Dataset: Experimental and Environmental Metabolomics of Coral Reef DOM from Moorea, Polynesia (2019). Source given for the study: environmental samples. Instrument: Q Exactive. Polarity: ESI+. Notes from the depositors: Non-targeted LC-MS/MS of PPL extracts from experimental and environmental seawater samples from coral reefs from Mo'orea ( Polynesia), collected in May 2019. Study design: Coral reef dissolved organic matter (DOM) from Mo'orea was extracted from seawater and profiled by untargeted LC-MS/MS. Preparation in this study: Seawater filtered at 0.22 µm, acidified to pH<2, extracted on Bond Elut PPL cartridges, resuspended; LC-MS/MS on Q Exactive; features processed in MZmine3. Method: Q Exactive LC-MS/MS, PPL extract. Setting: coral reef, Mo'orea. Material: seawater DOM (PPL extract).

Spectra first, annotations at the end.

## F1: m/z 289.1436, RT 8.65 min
93.0700  100 [C7H9+]
243.1383  83 [C16H19O2+]
151.0756  74 [C9H11O2+]
225.1278  65 [C16H17O+]
121.0649  63 [C8H9O+]
105.0700  63 [C8H9+]
197.1327  45 [C15H17+]
149.0599  37 [C9H9O2+]
271.1334  35 [C17H19O3+]
289.1441  33 [C17H21O4+ precursor]
147.0443  28 [C9H7O2+]
157.1014  27 [C12H13+]
107.0856  26 [C8H11+]
95.0856  25 [C7H11+]
## F2: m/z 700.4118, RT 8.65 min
99.0442  100 [C5H7O2+]
133.0861  20 [C6H13O3+]
89.0599  16 [C4H9O2+]
143.0705  4 [C7H11O3+]
87.0443  3
99.0805  3
81.0701  3
313.1646  2
## F3: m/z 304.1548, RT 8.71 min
223.1121  100 [C16H15O+]
147.0442  70 [C9H7O2+]
287.1282  46 [C17H19O4+]
149.0599  27 [C9H9O2+]
269.1176  26 [C17H17O3+]
241.1226  24 [C16H17O2+]
208.0884  8
173.0600  7 [C11H9O2+]
129.0184  7 [C5H5O4+]
195.1171  4
185.0811  3
225.1278  2
## F4: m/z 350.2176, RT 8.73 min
129.0184  100 [C5H5O4+]
185.0812  80 [C9H13O4+]
157.0137  18 [C6H5O5+]
333.1697  17
333.2071  16
315.1963  14
203.0913  13 [C9H15O5+]
259.1549  12 [C13H23O5+]
315.1597  12
139.0032  7
193.0860  7
269.1898  7
297.1859  6
287.1655  6
## F5: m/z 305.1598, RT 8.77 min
129.0183  100 [C5H5O4+]
185.0810  33 [C9H13O4+]
157.0134  33 [C6H5O5+]
139.0027  24
111.0077  5 [C5H3O3+]
147.0289  5 [C5H7O5+]
## F6: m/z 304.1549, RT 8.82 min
223.1122  100 [C16H15O+]
147.0443  91 [C9H7O2+]
113.0599  47 [C6H9O2+]
241.1227  40 [C16H17O2+]
287.1282  40 [C17H19O4+]
149.0599  37 [C9H9O2+]
269.1176  29 [C17H17O3+]
163.0756  19 [C10H11O2+]
227.1281  17 [C12H19O4+]
167.1069  16 [C10H15O2+]
255.1231  14
195.1020  12 [C11H15O3+]
107.0857  11 [C8H11+]
135.0806  11 [C9H11O+]
## F7: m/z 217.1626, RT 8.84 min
217.1622  100 [C12H25OS+ precursor]
77.0059  33 [C2H5OS+]
199.1119  21
91.0213  19 [C3H7OS+]
97.1013  15 [C7H13+]
85.1014  13 [C6H13+]
105.0370  11 [C4H9OS+]
83.0858  9 [C6H11+]
111.1170  9 [C8H15+]
175.1119  5
119.0527  4 [C5H11OS+]
157.1014  4
87.0265  3 [C4H7S+]
171.1170  3
## F8: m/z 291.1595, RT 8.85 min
153.0913  100 [C9H13O2+]
151.0756  88 [C9H11O2+]
245.1541  59 [C16H21O2+]
291.1594  53 [C17H23O4+ precursor]
227.1436  48 [C16H19O+]
93.0701  47 [C7H9+]
107.0857  39 [C8H11+]
123.0806  36 [C8H11O+]
273.1489  35 [C17H21O3+]
259.1331  32 [C16H19O3+]
273.1852  30
231.1384  29 [C15H19O2+]
171.0807  25 [C12H11O+]
95.0856  24 [C7H11+]
## F9: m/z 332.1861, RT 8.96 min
113.0600  100 [C6H9O2+]
315.1594  90 [C19H23O4+]
315.1963  84
332.1833  80 [C19H26NO4+ precursor]
297.1511  55
314.1815  54
270.2794  49
88.0759  49
81.0702  49 [C6H9+]
95.0856  48 [C7H11+]
132.1021  48
107.0859  41 [C8H11+]
109.1018  41 [C8H13+]
149.0601  40 [C9H9O2+]
## F10: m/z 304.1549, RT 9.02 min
163.0755  100 [C10H11O2+]
135.0806  65 [C9H11O+]
195.1018  65 [C11H15O3+]
255.1230  49
223.1122  48 [C16H15O+]
147.0442  44 [C9H7O2+]
227.1280  44 [C12H19O4+]
287.1277  19 [C17H19O4+]
269.1176  17 [C17H17O3+]
107.0856  16 [C8H11+]
241.1227  15 [C16H17O2+]
149.0599  14 [C9H9O2+]
223.0966  8 [C12H15O4+]
208.0885  4
## F11: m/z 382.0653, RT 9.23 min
147.0443  100 [C9H7O2+]
223.1122  61 [C16H15O+]
365.0390  61 [C17H18BrO4+]
239.1070  31 [C16H15O2+]
347.0282  23 [C17H16BrO3+]
319.0333  17 [C16H16BrO2+]
301.0227  16 [C16H14BrO+]
149.0600  12 [C9H9O2+]
222.1042  11 [C16H14O+•]
330.2515  10
221.0966  8 [C16H13O+]
267.1020  8
93.0701  7 [C7H9+]
347.2783  7
## F12: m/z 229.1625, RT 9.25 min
229.1623  100 [C13H25OS+ precursor]
109.1013  13 [C8H13+]
123.1169  11 [C9H15+]
95.0856  10 [C7H11+]
97.1013  8 [C7H13+]
83.0858  7 [C6H11+]
81.0701  7 [C6H9+]
77.0059  6 [C2H5OS+]
179.1796  5 [C13H23+]
91.0213  5 [C3H7OS+]
105.0372  3 [C4H9OS+]
111.1169  2 [C8H15+]
211.1118  2
137.1328  2 [C10H17+]

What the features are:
F1 (289.1436): Composition C17H21O4+; not identified further.
F2 (700.4118): C32H62NO15+; most likely C32H58O15 as [M+NH4]+. No structure assigned. Class: Carboxylic acids and derivatives.
F3 (304.1548): C17H22NO4+; most likely C17H18O4 as [M+NH4]+. No structure assigned.
F4 (350.2176): C16H32NO7+; most likely C16H28O7 as [M+NH4]+. No structure assigned.
F5 (305.1598): C14H25O7+; most likely C14H24O7 as [M+H]+. No structure assigned. Class: Carboxylic acids and derivatives.
Candidates for C14H24O7 [M+H]+, with the chance of each: 0.06 CCCCOC(=O)CC(O)(CC(=O)OCC)C(=O)OCC; 0.05 5-butoxy-3-butoxycarbonyl-3-hydroxy-5-oxopentanoic acid, CCCCOC(=O)CC(O)(CC(=O)O)C(=O)OCCCC; 0.05 1,3-Dibutyl citrate, CCCCOC(=O)CC(O)(CC(=O)OCCCC)C(=O)O; 0.84 something else
F6 (304.1549): C17H22NO4+; most likely C17H18O4 as [M+NH4]+. No structure assigned.
F7 (217.1626): C12H25OS+; most likely C12H24OS as [M+H]+. No structure assigned.
F8 (291.1595): Composition C17H23O4+; not identified further. May be an in-source fragment.
F9 (332.1861): Composition C19H26NO4+; not identified further.
F10 (304.1549): C17H22NO4+; most likely C17H18O4 as [M+NH4]+. No structure assigned.
F11 (382.0653): C17H21BrNO4+; most likely C17H17BrO4 as [M+NH4]+. No structure assigned.
F12 (229.1625): C13H25OS+; most likely C13H24OS as [M+H]+. No structure assigned.
